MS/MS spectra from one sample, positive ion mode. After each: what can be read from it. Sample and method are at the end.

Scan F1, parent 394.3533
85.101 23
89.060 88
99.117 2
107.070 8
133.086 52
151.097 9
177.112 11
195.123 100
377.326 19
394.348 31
C21H48NO5+; most likely C21H44O5 as [M+NH4]+. No structure assigned. Likely class: Organooxygen compounds. Observed at 10.9 min.
Candidates for C21H44O5 [M+NH4]+, with the chance of each: 2-[2-[2-(2-tridecoxyethoxy)ethoxy]ethoxy]ethanol, CCCCCCCCCCCCCOCCOCCOCCOCCO: 0.13 | 2-[2-[2-(2-tridecan-7-yloxyethoxy)ethoxy]ethoxy]ethanol, CCCCCCC(CCCCCC)OCCOCCOCCOCCO: 0.06 | CCCCCCCCCCCC(C)OCCOCCOCCOCCO (in silico): 0.04 | other: 0.77

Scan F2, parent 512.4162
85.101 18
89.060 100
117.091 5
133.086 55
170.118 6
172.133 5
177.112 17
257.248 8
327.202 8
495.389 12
The ion is C26H58NO8+. Likely class: Organooxygen compounds. Observed at 10.9 min.

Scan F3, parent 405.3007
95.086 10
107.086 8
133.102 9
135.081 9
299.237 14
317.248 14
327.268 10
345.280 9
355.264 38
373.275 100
Assigned ions: 373.275 C24H37O3+, 355.264 C24H35O2+, 299.237 C21H31O+. The ion is C25H41O4+. Observed at 11.1 min.

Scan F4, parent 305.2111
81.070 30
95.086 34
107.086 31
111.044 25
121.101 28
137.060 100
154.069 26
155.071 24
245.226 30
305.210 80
The ion is C19H29O3+. Observed at 11.0 min.

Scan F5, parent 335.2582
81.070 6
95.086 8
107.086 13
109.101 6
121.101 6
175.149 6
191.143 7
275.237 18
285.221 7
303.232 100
C21H35O3+; most likely C21H34O3 as [M+H]+. No structure assigned. Observed at 11.0 min.

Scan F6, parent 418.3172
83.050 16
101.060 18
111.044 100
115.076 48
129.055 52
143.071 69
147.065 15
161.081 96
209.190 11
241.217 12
Assigned ions: 161.081 C7H13O4+, 143.071 C7H11O3+, 129.055 C6H9O3+, 115.076 C6H11O2+, 111.044 C6H7O2+, 101.060 C5H9O2+. C22H44NO6+; most likely C22H40O6 as [M+NH4]+. No structure assigned. Observed at 11.1 min.

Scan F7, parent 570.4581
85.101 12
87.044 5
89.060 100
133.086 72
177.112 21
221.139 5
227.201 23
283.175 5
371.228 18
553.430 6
C29H64NO9+; most likely C29H60O9 as [M+NH4]+. No structure assigned. Likely class: Organooxygen compounds. Observed at 11.0 min.
Candidates for C29H60O9 [M+NH4]+, with the chance of each: CCCCCCCCCCCCCOCCOCCOCCOCCOCCOCCOCCOCCO: 0.30 | CC(C)CCCCCCCCCCOCCOCCOCCOCCOCCOCCOCCOCCO: 0.07 | other: 0.63

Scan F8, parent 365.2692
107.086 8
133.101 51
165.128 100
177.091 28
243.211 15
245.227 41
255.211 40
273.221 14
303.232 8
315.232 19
Main product ions: 245.227 C18H29+, 165.128 C11H17O+, 133.101 C10H13+. The ion is C22H37O4+. Observed at 11.0 min.

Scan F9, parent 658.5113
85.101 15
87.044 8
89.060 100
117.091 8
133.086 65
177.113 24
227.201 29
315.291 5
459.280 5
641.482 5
Fragments: 177.113 C8H17O4+, 133.086 C6H13O3+, 117.091 C6H13O2+, 89.060 C4H9O2+, 87.044 C4H7O2+, 85.101 C6H13+. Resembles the [M+NH4]+ spectrum of Polidocanol (CCCCCCCCCCCCOCCOCCOCCOCCOCCOCCOCCOCCOCCO, m/z 600.4681); the precursor differs by +C3H6O. (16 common, 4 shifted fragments) Ion C33H72NO11+, neutral C33H68O11. The formula is firmer than the structure. Observed at 11.1 min.

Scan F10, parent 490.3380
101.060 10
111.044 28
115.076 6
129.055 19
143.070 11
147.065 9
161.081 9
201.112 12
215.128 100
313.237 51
Assigned ions: 313.237 C18H33O4+, 215.128 C11H19O4+, 129.055 C6H9O3+, 111.044 C6H7O2+. C25H48NO8+; most likely C25H44O8 as [M+NH4]+. No structure assigned. Observed at 11.0 min.

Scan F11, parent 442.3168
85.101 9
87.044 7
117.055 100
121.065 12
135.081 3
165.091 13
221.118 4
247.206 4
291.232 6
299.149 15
C24H44NO6+; most likely C24H40O6 as [M+NH4]+. No structure assigned. Likely class: Phenol ethers. Observed at 11.0 min.
Candidates for C24H40O6 [M+NH4]+, with the chance of each: CCCCCCCCCc1ccc(OCCOCCOCCOCC(=O)OC)cc1: 0.43 | CCCCCCC(C)(C)c1ccc(OCCOCCOCCOCC(=O)OC)cc1 (in silico): 0.04 | other: 0.53

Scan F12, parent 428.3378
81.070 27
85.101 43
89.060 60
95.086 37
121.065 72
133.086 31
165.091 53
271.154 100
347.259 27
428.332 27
The ion is C24H46NO5+. Observed at 10.9 min.

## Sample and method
Source given for the study: environmental samples
Acquired on: Q Exactive
Preparation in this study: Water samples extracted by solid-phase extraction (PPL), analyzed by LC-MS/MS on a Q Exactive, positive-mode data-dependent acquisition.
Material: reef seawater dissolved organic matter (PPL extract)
Setting: coral reef, Moorea
Extract: solid-phase extraction (PPL)
Title: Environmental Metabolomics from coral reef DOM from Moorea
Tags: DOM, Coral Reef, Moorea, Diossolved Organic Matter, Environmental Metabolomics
